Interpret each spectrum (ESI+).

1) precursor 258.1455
strong (>30%): 70.0654 [C4H8N+ loss of C7H12N2O4] 176.1187 [C10H14N3+ loss of CH6O4]
medium (5-30%): 102.0179 [C3H4NO3+ loss of C8H16N2O] 104.1071 [C5H14NO+ loss of C6H6N2O3] 112.0508 [C4H6N3O+ loss of C7H14O3] 112.0873 [C5H10N3+ loss of C6H10O4] 139.0872 [C7H11N2O+ loss of C4H9NO3] 142.1231 [C8H16NO+ loss of C3H4N2O3] 190.0351 193.8534
Annotation: Best ion formula, uncertain: C11H20N3O4+. (p = 0.69). Eluted at 5.7 min.

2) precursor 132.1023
strong (>30%): 86.0966 [C5H12N+ loss of CH2O2] 100.0760 [C5H10NO+ loss of CH4O] 132.1023 [C6H14NO2+ precursor]
medium (5-30%): 62.0603 [C2H8NO+ loss of C4H6O] 70.0652 [C4H8N+ loss of C2H6O2] 72.0445 [C3H6NO+ loss of C3H8O] 88.0758 [C4H10NO+ loss of C2H4O] 90.0553 [C3H8NO2+ loss of C3H6] 104.0193 114.0917 [C6H12NO+ loss of H2O]
Annotation: C6H14NO2+; most likely C6H13NO2 as [M+H]+. No structure assigned. (p = 0.99). Eluted at 5.7 min.
Ranked candidates for C6H13NO2 [M+H]+: 0.13 Leucine, CC(C)CC(N)C(=O)O | 0.05 NAE 4:0, CCCC(=O)NCCO | 0.03 N-(2-hydroxyethyl)-2-methylpropanamide, CC(C)C(=O)NCCO | 0.79 something else

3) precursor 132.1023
strong (>30%): 86.0966 [C5H12N+ loss of CH2O2] 100.0759 [C5H10NO+ loss of CH4O] 132.1022 [C6H14NO2+ precursor]
medium (5-30%): 62.0602 [C2H8NO+ loss of C4H6O] 72.0445 [C3H6NO+ loss of C3H8O] 86.0601 [C4H8NO+ loss of C2H6O] 88.0759 [C4H10NO+ loss of C2H4O] 90.0552 [C3H8NO2+ loss of C3H6] 104.0197 114.0916 [C6H12NO+ loss of H2O]
Annotation: C6H14NO2+; most likely C6H13NO2 as [M+H]+. No structure assigned. (p = 0.99). Eluted at 5.6 min.
Ranked candidates for C6H13NO2 [M+H]+: 0.13 Leucine, CC(C)CC(N)C(=O)O | 0.05 NAE 4:0, CCCC(=O)NCCO | 0.03 N-(2-hydroxyethyl)-2-methylpropanamide, CC(C)C(=O)NCCO | 0.79 something else

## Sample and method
Instrument: Q Exactive
Preparation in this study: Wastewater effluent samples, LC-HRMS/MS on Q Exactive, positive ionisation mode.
Method: positive mode LC-MS/MS Q Exactive
Material: wastewater effluent
Project: Retrospective Non-target Analysis to Support Regulatory Water Monitoring of Swiss Wastewater
Accession: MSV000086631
